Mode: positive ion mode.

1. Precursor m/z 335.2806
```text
[57.0706:2854] (C4H9+)
[67.0549:832] (C5H7+)
[69.0706:743] (C5H9+)
[71.0863:2556] (C5H11+)
[81.0706:1387] (C6H9+)
[83.0862:1127] (C6H11+)
[85.1018:2690] (C6H13+)
[89.0603:10000]
[93.0704:884] (C7H9+)
[95.0861:1615] (C7H11+)
[107.0861:1078] (C8H11+)
[109.1016:1203] (C8H13+)
[119.0858:1069] (C9H11+)
[121.1015:885] (C9H13+)
[123.0808:781] (C8H11O+)
[131.0856:714] (C10H11+)
[133.0861:3792]
[133.1013:974] (C10H13+)
[135.1169:714] (C10H15+)
[139.0156:1108]
[145.1013:866] (C11H13+)
[195.1232:2457] (C8H19O5+)
[275.2004:714]
[302.2108:759]
[303.1958:3674]
[305.1748:828]
[305.2113:778]
[335.2788:1514] (C18H39O5+ (precursor))
```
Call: C18H39O5+; most likely C18H38O5 as [M+H]+. No structure assigned. Estimated probability 0.95. Eluted at 630 s.
Possible structures for C18H38O5 [M+H]+ (probability): 2-[2-[2-(2-decoxyethoxy)ethoxy]ethoxy]ethanol, CCCCCCCCCCOCCOCCOCCOCCO 41% | not listed 59%

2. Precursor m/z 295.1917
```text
[57.0706:2771] (C4H9+)
[67.0549:2832] (C5H7+)
[69.0706:2591] (C5H9+)
[71.0862:4621] (C5H11+)
[81.0705:5066] (C6H9+)
[83.0862:2392] (C6H11+)
[93.0704:3151] (C7H9+)
[95.0860:5627] (C7H11+)
[99.0809:3858] (C6H11O+)
[107.0860:3476] (C8H11+)
[109.1016:4006] (C8H13+)
[119.0858:2568] (C9H11+)
[121.1014:3613] (C9H13+)
[123.1171:2560] (C9H15+)
[133.1013:2694] (C10H13+)
[135.1169:3114] (C10H15+)
[137.0962:4074] (C9H13O+)
[147.1169:2585] (C11H15+)
[151.1119:3920] (C10H15O+)
[161.1324:2392] (C12H17+)
[167.1068:3840] (C10H15O2+)
[179.1433:3245] (C12H19O+)
[235.1693:10000] (C15H23O2+ (loss of C2H4O2))
[263.1644:7009] (C16H23O3+ (loss of CH4O))
[263.2004:5459]
[277.2164:7943]
[293.2112:4157]
[295.1899:3080] (C17H27O4+ (precursor))
```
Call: C17H27O4+; most likely C17H26O4 as [M+H]+. No structure assigned. Estimated probability 0.90. Eluted at 625 s.

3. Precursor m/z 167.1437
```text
[55.0550:723] (C4H7+)
[57.0342:436] (C3H5O+)
[67.0549:770] (C5H7+)
[69.0706:2001] (C5H9+ (loss of C6H10O))
[71.0499:595] (C4H7O+ (loss of C7H12))
[79.0549:455] (C6H7+ (loss of C5H12O))
[81.0705:1558] (C6H9+ (loss of C5H10O))
[83.0498:338] (C5H7O+ (loss of C6H12))
[83.0862:2058] (C6H11+ (loss of C5H8O))
[85.0655:337] (C5H9O+ (loss of C6H10))
[93.0705:1616] (C7H9+ (loss of C4H10O))
[95.0496:297]
[95.0861:1170] (C7H11+ (loss of C4H8O))
[97.0653:1089] (C6H9O+ (loss of C5H10))
[97.1018:340] (C7H13+ (loss of C4H6O))
[107.0860:2032] (C8H11+ (loss of C3H8O))
[109.0652:460]
[109.1016:1198] (C8H13+ (loss of C3H6O))
[111.0809:1073] (C7H11O+ (loss of C4H8))
[121.1015:1328] (C9H13+ (loss of C2H6O))
[123.1171:663] (C9H15+ (loss of C2H4O))
[125.0964:550] (C8H13O+ (loss of C3H6))
[147.1170:293]
[149.0962:340]
[149.1327:6611] (C11H17+ (loss of H2O))
[150.1360:660]
[165.1276:1329]
[167.1432:10000] (C11H19O+ (precursor))
```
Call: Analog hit: 12-Hydroxy lauric acid | O=C(O)CCCCCCCCCCCO | [M+H-2H2O]+ | delta -14.0157 | -CH2. 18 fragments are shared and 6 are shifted. Ion formula C11H19O+. The link is tentative. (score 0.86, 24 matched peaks). Eluted at 626 s.

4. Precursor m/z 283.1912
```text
[57.0706:1033] (C4H9+)
[67.0549:1615] (C5H7+)
[69.0705:1241] (C5H9+)
[81.0705:2491] (C6H9+)
[83.0497:2032] (C5H7O+)
[83.0862:1288] (C6H11+)
[93.0704:1948] (C7H9+)
[95.0860:3643] (C7H11+)
[97.1017:998] (C7H13+)
[107.0859:2036] (C8H11+)
[109.1016:2131] (C8H13+)
[111.0444:7295] (C6H7O2+)
[119.0859:1194] (C9H11+)
[121.1015:2449] (C9H13+)
[133.1013:1110] (C10H13+)
[135.0806:1135] (C9H11O+)
[135.1169:2145] (C10H15+)
[139.0754:1151] (C8H11O2+)
[191.1795:2023] (C14H23+ (loss of C2H4O4))
[201.1637:1171] (C15H21+ (loss of CH6O4))
[209.1900:10000] (C14H25O+ (loss of C2H2O3))
[210.1934:1201]
[237.1850:3760] (C15H25O2+ (loss of CH2O2))
[249.1848:2177]
[265.1798:9443] (C16H25O3+ (loss of H2O))
[266.1832:1296]
[281.2109:1000]
[283.1901:7148] (C16H27O4+ (precursor))
```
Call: The ion is C16H27O4+. Estimated probability 1.00. Eluted at 632 s.

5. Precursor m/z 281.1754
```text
[57.0706:978] (C4H9+)
[165.0912:967] (C10H13O2+)
[165.1276:428] (C11H17O+)
[207.1381:3347] (C13H19O2+ (loss of C3H6O2))
[208.1414:456]
[249.1485:10000] (C15H21O3+ (loss of CH4O))
[250.1520:1575]
[281.1745:2771] (C16H25O4+ (precursor))
```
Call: The ion is C16H25O4+. Estimated probability 1.00. Eluted at 626 s.

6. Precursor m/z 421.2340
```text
[69.0706:103] (C5H9+)
[95.0860:116] (C7H11+)
[146.9818:2356] (C2H5NaO4P+)
[203.0444:422] (C6H13NaO4P+)
[221.0551:888] (C6H15NaO5P+)
[321.1437:2500] (C12H27NaO6P+)
[322.1472:261]
[421.2323:10000] (C18H39NaO7P+ (precursor))
```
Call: C18H39NaO7P+; most likely C18H39O7P as [M+Na]+. No structure assigned. Likely class: Organic phosphoric acids and derivatives. Estimated probability 0.97. Eluted at 631 s.
Possible structures for C18H39O7P [M+Na]+ (probability): Tri(butoxyethyl)phosphate, CCCCOCCOP(=O)(OCCOCCCC)OCCOCCCC 17% | not listed 83%

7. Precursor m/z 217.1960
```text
[67.0549:401] (C5H7+)
[79.0549:342] (C6H7+)
[81.0705:644] (C6H9+)
[91.0548:671] (C7H7+)
[93.0705:552] (C7H9+)
[95.0861:798] (C7H11+)
[105.0703:775] (C8H9+)
[107.0860:683] (C8H11+)
[109.1016:595] (C8H13+)
[119.0859:1423] (C9H11+ (loss of C7H14))
[121.1015:1058] (C9H13+ (loss of C7H12))
[123.1171:290] (C9H15+ (loss of C7H10))
[131.0857:424] (C10H11+ (loss of C6H14))
[133.1014:2301] (C10H13+ (loss of C6H12))
[135.1170:1090] (C10H15+ (loss of C6H10))
[143.0859:269]
[145.1013:423] (C11H13+ (loss of C5H12))
[147.1170:1803] (C11H15+ (loss of C5H10))
[149.1327:295] (C11H17+ (loss of C5H8))
[157.1015:602]
[159.1170:569] (C12H15+ (loss of C4H10))
[161.1326:1572] (C12H17+ (loss of C4H8))
[173.1327:289] (C13H17+ (loss of C3H8))
[175.1120:284]
[175.1484:695] (C13H19+ (loss of C3H6))
[189.1640:398] (C14H21+ (loss of C2H4))
[215.1798:487]
[217.1953:10000] (C16H25+ (precursor))
```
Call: The ion is C16H25+. Estimated probability 1.00. Eluted at 627 s.

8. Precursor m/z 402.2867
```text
[67.0550:1031] (C5H7+)
[69.0706:1696] (C5H9+)
[81.0706:2408] (C6H9+)
[83.0861:1189] (C6H11+)
[93.0705:1099] (C7H9+)
[95.0861:2822] (C7H11+)
[97.1018:1010] (C7H13+)
[105.0704:1005] (C8H9+)
[107.0859:1224] (C8H11+)
[109.1017:2161] (C8H13+)
[119.0858:1247] (C9H11+)
[121.1016:1512] (C9H13+)
[122.0968:3474]
[123.0808:1242] (C8H11O+)
[123.1171:1080] (C9H15+)
[133.1014:1678] (C10H13+)
[135.1169:1121] (C10H15+)
[147.1170:1456] (C11H15+)
[217.1954:1802] (C16H25+)
[235.2062:1597] (C16H27O+)
[261.1853:2146]
[293.2110:2720] (C18H29O3+)
[303.1957:10000] (C19H27O3+ (loss of C2H13NO3))
[304.1990:2164]
[321.2061:1377] (C19H29O4+ (loss of C2H11NO2))
[335.2220:5664] (C20H31O4+ (loss of CH9NO2))
[336.2243:1203]
[353.2318:1095] (C20H33O5+ (loss of CH7NO))
```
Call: The ion is C21H40NO6+. Estimated probability 0.99. Eluted at 628 s.

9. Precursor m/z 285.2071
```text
[57.0706:2600] (C4H9+)
[67.0550:2013] (C5H7+)
[69.0706:2534] (C5H9+)
[81.0705:3399] (C6H9+)
[83.0862:2266] (C6H11+)
[85.0654:2970] (C5H9O+)
[93.0705:3227] (C7H9+)
[95.0861:4832] (C7H11+)
[97.1017:1774] (C7H13+)
[104.0711:3956]
[107.0860:2774] (C8H11+)
[109.1016:2998] (C8H13+)
[119.0859:2295] (C9H11+)
[121.1015:4547] (C9H13+)
[133.1014:3325] (C10H13+)
[135.1170:3218] (C10H15+)
[137.0962:1643] (C9H13O+)
[147.1170:3484] (C11H15+)
[203.1796:3861] (C15H23+ (loss of CH6O4))
[209.1901:6601] (C14H25O+ (loss of C2H4O3))
[213.1639:1882] (C16H21+ (loss of H8O4))
[221.1901:2131] (C15H25O+ (loss of CH2O2 + H2O))
[249.1851:7936] (C16H25O2+ (loss of 2 H2O))
[254.2116:2227]
[255.1956:2387] (C15H27O3+ (loss of CH2O))
[267.1956:2238] (C16H27O3+ (loss of H2O))
[283.3108:3328]
[285.2059:10000] (C16H29O4+ (precursor))
```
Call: C16H29O4+; most likely C16H28O4 as [M+H]+. No structure assigned. Estimated probability 0.92. Eluted at 631 s.

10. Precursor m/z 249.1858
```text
[67.0549:1257] (C5H7+)
[69.0705:746] (C5H9+)
[79.0548:919] (C6H7+)
[81.0705:1808] (C6H9+)
[91.0548:901] (C7H7+)
[93.0704:2537] (C7H9+)
[95.0860:2001] (C7H11+)
[97.0653:699] (C6H9O+)
[105.0702:743] (C8H9+)
[107.0859:1727] (C8H11+)
[109.1016:1343] (C8H13+)
[119.0858:1235] (C9H11+)
[121.1015:2742] (C9H13+)
[125.0598:701] (C7H9O2+)
[131.0856:907] (C10H11+)
[133.1013:1880] (C10H13+)
[135.0805:727] (C9H11O+)
[135.1169:1530] (C10H15+)
[137.0962:1100] (C9H13O+)
[147.1169:1335] (C11H15+)
[151.1119:716] (C10H15O+ (loss of C6H10O))
[161.0961:703] (C11H13O+ (loss of C5H12O))
[203.1796:1160] (C15H23+ (loss of CH2O2))
[209.1900:1619]
[221.1902:1332] (C15H25O+ (loss of CO))
[231.1745:1385] (C16H23O+ (loss of H2O))
[247.1693:2690]
[249.1849:10000] (C16H25O2+ (precursor))
```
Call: The ion is C16H25O2+. Estimated probability 1.00. Possibly an in-source product of scan 4. Eluted at 632 s.

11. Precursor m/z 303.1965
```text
[79.0548:817] (C6H7+)
[80.0501:1120]
[81.0705:1293] (C6H9+)
[93.0704:1168] (C7H9+)
[95.0860:1353] (C7H11+)
[105.0702:882] (C8H9+)
[107.0859:1199] (C8H11+)
[109.1015:964] (C8H13+)
[119.0858:1470] (C9H11+)
[121.1014:1074] (C9H13+)
[131.0856:1221] (C10H11+)
[133.1013:1416] (C10H13+)
[145.1013:1440] (C11H13+)
[147.0804:1262] (C10H11O+)
[147.1168:872] (C11H15+)
[149.0962:938] (C10H13O+)
[159.0805:1930] (C11H11O+)
[159.1169:1031] (C12H15+)
[161.0961:3569] (C11H13O+)
[171.1170:868] (C13H15+)
[173.0962:992] (C12H13O+)
[175.1118:1022] (C12H15O+)
[243.1744:1050] (C17H23O+ (loss of C2H4O2))
[245.1899:1514] (C17H25O+ (loss of C2H2O2))
[255.1741:976] (C18H23O+ (loss of CH4O2))
[271.1693:3013] (C18H23O2+ (loss of CH4O))
[273.1848:10000] (C18H25O2+ (loss of CH2O))
[303.1949:3772] (C19H27O3+ (precursor))
```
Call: The ion is C19H27O3+. Estimated probability 1.00. Eluted at 634 s.

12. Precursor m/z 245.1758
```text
[67.0549:1140] (C5H7+)
[69.0706:1580] (C5H9+)
[81.0705:1930] (C6H9+)
[83.0861:2512] (C6H11+)
[93.0704:1984] (C7H9+)
[95.0861:1373] (C7H11+)
[97.0653:1338] (C6H9O+)
[97.1017:512] (C7H13+)
[107.0860:1523] (C8H11+)
[109.1016:925] (C8H13+)
[111.0808:1066] (C7H11O+)
[119.0858:527]
[121.1014:1174] (C9H13+)
[133.1013:753] (C10H13+)
[135.1170:1053] (C10H15+)
[149.1326:10000] (C11H17+ (loss of C2H8O4))
[150.1360:1058]
[159.1169:2517] (C12H15+ (loss of CH10O4))
[167.1431:6064] (C11H19O+ (loss of C2H6O3))
[168.1465:696]
[177.1276:1675] (C12H17O+ (loss of CH8O3))
[185.1327:536]
[195.1381:1000] (C12H19O2+ (loss of CH6O2))
[199.1693:956] (C12H23O2+ (loss of CH2O2))
[213.1489:604] (C12H21O3+ (loss of CH4O))
[227.1643:820] (C13H23O3+ (loss of H2O))
[231.1591:714] (C12H23O4+ (loss of CH2))
[245.1750:8408] (C13H25O4+ (precursor))
```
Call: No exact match. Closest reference: Dodecanedioic acid, O=C(O)CCCCCCCCCCC(=O)O ([M+H]+ 231.1591), shifted by +14.0157 (+CH2). (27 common, 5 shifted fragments) Formula C13H24O4, [M+H]+. Probably one more CH2 (methylated form or homolog); the site is not known. Eluted at 626 s.

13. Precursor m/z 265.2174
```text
[67.0549:4768] (C5H7+)
[69.0706:3142] (C5H9+)
[79.0549:1890] (C6H7+)
[81.0705:8965] (C6H9+)
[83.0862:2600] (C6H11+)
[93.0704:3833] (C7H9+)
[95.0861:10000] (C7H11+)
[97.1017:1720] (C7H13+)
[107.0707:1891]
[107.0860:3232] (C8H11+)
[109.1016:7812] (C8H13+)
[119.0859:2457] (C9H11+)
[121.1015:4434] (C9H13+)
[123.1171:3369] (C9H15+)
[133.1013:3704] (C10H13+)
[135.1170:4089] (C10H15+)
[137.0962:2036] (C9H13O+)
[147.1170:2039] (C11H15+)
[149.1326:2607] (C11H17+)
[151.1119:2327] (C10H15O+)
[189.1639:1769] (C14H21+ (loss of C3H8O2))
[215.1796:2220] (C16H23+ (loss of CH6O2))
[217.1954:2389] (C16H25+ (loss of CH4O2))
[233.1902:1805] (C16H25O+ (loss of CH4O))
[235.1695:1798] (C15H23O2+ (loss of C2H6))
[235.2059:2135] (C16H27O+ (loss of CH2O))
[263.2008:3130]
[265.2160:7026] (C17H29O2+ (precursor))
```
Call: The ion is C17H29O2+. Estimated probability 1.00. Eluted at 629 s.

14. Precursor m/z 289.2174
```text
[67.0549:942] (C5H7+)
[69.0706:1127] (C5H9+)
[81.0705:1824] (C6H9+)
[91.0548:941] (C7H7+)
[93.0704:1450] (C7H9+)
[95.0861:1798] (C7H11+)
[105.0704:1724] (C8H9+)
[107.0860:1512] (C8H11+)
[109.1015:1470] (C8H13+)
[119.0858:2339] (C9H11+)
[121.1015:1747] (C9H13+)
[131.0857:1055] (C10H11+)
[133.1013:2800] (C10H13+)
[135.0806:947] (C9H11O+)
[135.1169:1465] (C10H15+)
[145.1014:1923] (C11H13+)
[147.1170:2279] (C11H15+)
[149.1326:947] (C11H17+)
[157.1013:1008] (C12H13+)
[159.1169:1849] (C12H15+)
[161.1325:1304] (C12H17+)
[171.1171:977] (C13H15+)
[173.1327:1299] (C13H17+)
[229.1588:1429] (C16H21O+ (loss of C3H8O))
[257.1899:1022] (C18H25O+ (loss of CH4O))
[271.1693:1221]
[287.2004:999]
[289.2162:10000] (C19H29O2+ (precursor))
```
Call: The ion is C19H29O2+. Estimated probability 1.00. Eluted at 626 s.

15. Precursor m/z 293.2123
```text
[57.0706:2031] (C4H9+)
[67.0550:2749] (C5H7+)
[69.0706:1512] (C5H9+)
[71.0863:1718] (C5H11+)
[81.0705:3977] (C6H9+)
[83.0862:1454] (C6H11+)
[85.1018:1412] (C6H13+)
[89.0604:4055]
[93.0705:2754] (C7H9+)
[95.0497:1610] (C6H7O+)
[95.0861:4697] (C7H11+)
[107.0860:2098] (C8H11+)
[109.1016:3379] (C8H13+)
[119.0860:1810] (C9H11+)
[121.1015:2810] (C9H13+)
[123.1172:1371] (C9H15+)
[133.1013:1956] (C10H13+)
[135.1170:2051] (C10H15+)
[137.0962:1744] (C9H13O+)
[147.1170:1399] (C11H15+)
[149.1327:1389] (C11H17+)
[151.1120:2156] (C10H15O+)
[163.1120:1626] (C11H15O+)
[235.1694:1727] (C15H23O2+ (loss of C3H6O))
[261.1851:1829] (C17H25O2+ (loss of CH4O))
[275.2009:2214] (C18H27O2+ (loss of H2O))
[291.2323:1768]
[293.2109:10000] (C18H29O3+ (precursor))
```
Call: The ion is C18H29O3+. Estimated probability 1.00. Eluted at 630 s.

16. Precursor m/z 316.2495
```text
[67.0550:855] (C5H7+)
[69.0707:875] (C5H9+)
[81.0706:1389] (C6H9+)
[83.0862:1024] (C6H11+)
[93.0705:1321] (C7H9+)
[95.0861:1666] (C7H11+)
[107.0860:1387] (C8H11+)
[109.1016:1396] (C8H13+)
[119.0858:1235] (C9H11+)
[121.1016:1802] (C9H13+)
[130.1593:1155]
[133.1013:1602] (C10H13+)
[135.1170:1059] (C10H15+)
[147.1170:1432] (C11H15+)
[151.1119:756] (C10H15O+)
[171.1172:734] (C13H15+)
[203.1797:1525] (C15H23+)
[213.1641:822] (C16H21+)
[221.1902:1497] (C15H25O+ (loss of C2H9NO3))
[249.1852:4326] (C16H25O2+ (loss of CH9NO2))
[250.1886:1011]
[255.1740:754]
[257.1534:845]
[267.1956:3232] (C16H27O3+ (loss of CH7NO))
[282.2432:1096]
[285.2062:10000] (C16H29O4+ (loss of CH5N))
[286.2096:1666]
[296.3313:904]
```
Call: C17H34NO4+; most likely C17H30O4 as [M+NH4]+. No structure assigned. Estimated probability 0.95. Eluted at 631 s.

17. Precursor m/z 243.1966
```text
[57.0706:6491] (C4H9+)
[67.0549:3371] (C5H7+)
[69.0706:3779] (C5H9+)
[81.0705:5755] (C6H9+)
[83.0861:4029] (C6H11+)
[85.0654:8424] (C5H9O+)
[93.0705:2989] (C7H9+)
[95.0861:7807] (C7H11+)
[97.1017:4045] (C7H13+)
[105.0704:3195] (C8H9+)
[107.0859:3773] (C8H11+)
[109.1016:7035] (C8H13+)
[119.0858:4285] (C9H11+)
[121.1014:3229] (C9H13+)
[123.1171:4346] (C9H15+)
[133.1013:6332] (C10H13+)
[147.1170:3694] (C11H15+ (loss of C3H12O3))
[157.1012:3869]
[159.1170:3089] (C12H15+ (loss of C2H12O3))
[161.0961:6925]
[171.1168:3530]
[173.1327:2994] (C13H17+ (loss of CH10O3))
[183.1171:4090]
[185.1328:3976]
[189.1638:4907] (C14H21+ (loss of 3 H2O))
[241.1589:3816]
[241.1949:4370]
[243.1955:10000] (C14H27O3+ (precursor))
```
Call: The ion is C14H27O3+. Estimated probability 0.99. Eluted at 635 s.

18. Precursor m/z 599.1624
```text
[57.0342:494] (C3H5O+)
[251.0468:9287] (C12H12O4P+)
[252.0502:1126]
[263.0468:1611] (C13H12O4P+)
[291.0781:10000]
[292.0817:1606]
[349.1197:674]
```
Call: C30H33O9P2+; most likely C30H32O9P2 as [M+H]+. No structure assigned. Estimated probability 0.97. Eluted at 635 s.
Possible structures for C30H32O9P2 [M+H]+ (probability): CC(COP(=O)(Oc1ccccc1)Oc1ccccc1)OC(C)COP(=O)(Oc1ccccc1)Oc1ccccc1 11% | O=P(OCCCOCCCOP(=O)(Oc1ccccc1)Oc1ccccc1)(Oc1ccccc1)Oc1ccccc1 (in silico) 6% | CC(COCC(C)OP(=O)(Oc1ccccc1)Oc1ccccc1)OP(=O)(Oc1ccccc1)Oc1ccccc1 (in silico) 4% | not listed 79%

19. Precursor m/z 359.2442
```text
[55.0550:1489] (C4H7+)
[67.0550:1179] (C5H7+)
[69.0706:1339] (C5H9+)
[81.0705:1740] (C6H9+)
[83.0861:2861] (C6H11+)
[88.0762:1280]
[93.0704:1309] (C7H9+)
[95.0860:2438] (C7H11+)
[97.1017:4427] (C7H13+)
[106.0867:1219]
[107.0860:2516] (C8H11+)
[109.1016:1663] (C8H13+)
[111.0808:1753] (C7H11O+)
[121.1015:1997] (C9H13+)
[125.0964:7631] (C8H13O+)
[135.0806:1896] (C9H11O+)
[139.0755:1586] (C8H11O2+)
[139.1119:1406] (C9H15O+)
[153.0911:2008] (C9H13O2+)
[157.1226:1245] (C9H17O2+)
[185.1174:2253] (C10H17O3+)
[189.1124:3153] (C9H17O4+)
[203.1279:10000] (C10H19O4+)
[265.2164:2161] (C17H29O2+ (loss of C2H6O4))
[279.1954:2020] (C17H27O3+ (loss of C2H8O3))
[297.2058:1709] (C17H29O4+ (loss of C2H6O2))
[311.2217:1770] (C18H31O4+ (loss of CH4O2))
[340.3570:1365]
```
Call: C19H35O6+; most likely C19H34O6 as [M+H]+. No structure assigned. Estimated probability 0.94. Eluted at 636 s.

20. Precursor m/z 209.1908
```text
[55.0186:717] (C3H3O+)
[55.0550:562] (C4H7+)
[57.0706:4851] (C4H9+)
[67.0549:1121] (C5H7+)
[69.0706:911] (C5H9+)
[79.0548:724] (C6H7+)
[81.0705:1544] (C6H9+)
[83.0497:4082] (C5H7O+)
[83.0861:709] (C6H11+)
[85.0654:5410] (C5H9O+)
[93.0704:1323] (C7H9+)
[95.0861:2534] (C7H11+)
[97.0653:2107] (C6H9O+)
[97.1017:501] (C7H13+)
[107.0860:1217] (C8H11+)
[109.1016:2361] (C8H13+)
[111.0808:458] (C7H11O+ (loss of C7H14))
[121.1014:1611] (C9H13+ (loss of C5H12O))
[123.1171:376] (C9H15+ (loss of C5H10O))
[125.0964:272] (C8H13O+ (loss of C6H12))
[133.1015:356]
[135.1169:2710] (C10H15+ (loss of C4H10O))
[149.0961:273]
[149.1326:970] (C11H17+ (loss of C3H8O))
[177.1275:352]
[191.1795:1394] (C14H23+ (loss of H2O))
[207.1745:434]
[209.1901:10000] (C14H25O+ (precursor))
```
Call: The ion is C14H25O+. Estimated probability 1.00. Eluted at 632 s.

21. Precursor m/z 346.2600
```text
[81.0705:422] (C6H9+)
[95.0861:689] (C7H11+)
[109.1016:548] (C8H13+)
[111.0444:1159] (C6H7O2+)
[121.1014:461] (C9H13+)
[191.1795:472]
[201.1640:403] (C15H21+)
[209.1901:2378] (C14H25O+)
[237.1850:1503] (C15H25O2+)
[247.1692:406] (C16H23O2+ (loss of C2H13NO3))
[265.1798:6021] (C16H25O3+ (loss of C2H11NO2))
[266.1832:948]
[283.1904:10000] (C16H27O4+ (loss of C2H9NO))
[284.1938:1674]
[297.2060:2744] (C17H29O4+ (loss of CH7NO))
[298.2090:469]
[344.3312:1002]
```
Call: C18H36NO5+; most likely C18H32O5 as [M+NH4]+. No structure assigned. Estimated probability 0.97. Eluted at 631 s.

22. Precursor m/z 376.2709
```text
[55.0550:436] (C4H7+)
[67.0549:453] (C5H7+)
[69.0706:501] (C5H9+)
[81.0705:758] (C6H9+)
[83.0861:971] (C6H11+)
[93.0705:603] (C7H9+)
[95.0860:836] (C7H11+)
[97.1017:2615] (C7H13+)
[107.0859:1329] (C8H11+)
[109.1016:613] (C8H13+)
[121.1015:545] (C9H13+)
[125.0963:4993] (C8H13O+)
[133.1013:497] (C10H13+)
[135.0806:1226] (C9H11O+)
[143.0703:493] (C7H11O3+)
[153.0911:1450] (C9H13O2+)
[157.1012:537] (C12H13+)
[157.1225:1241] (C9H17O2+)
[185.1174:2153] (C10H17O3+)
[189.1123:495] (C9H17O4+)
[203.1278:10000] (C10H19O4+)
[204.1312:1019]
[235.1695:658]
[279.2319:507] (C18H31O2+ (loss of CH7NO4))
[283.1693:468]
[315.1949:460]
[345.2268:1625] (C18H33O6+ (loss of CH5N))
[374.3411:456]
```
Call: The ion is C19H38NO6+. Likely class: Fatty Acyls. Estimated probability 1.00. Eluted at 635 s.

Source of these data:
Listed for the study as a whole: Synechococcus, environmental samples
Instrument: Q Exactive HF-X
Study design: Interlaboratory comparison of LC-MS analysis of marine dissolved organic matter and algal extracts. Runs are replicate injections of DOM samples and blanks from one lab in positive mode.
Preparation in this study: Solid-phase extracted (PPL) marine DOM samples; LC-MS/MS on Q Exactive HF-X, positive ionisation, MS2 acquisition.
Method: positive mode, MS2, Q Exactive HF-X
Dataset: DOM Interlab-LCMS 2021 - lab 18
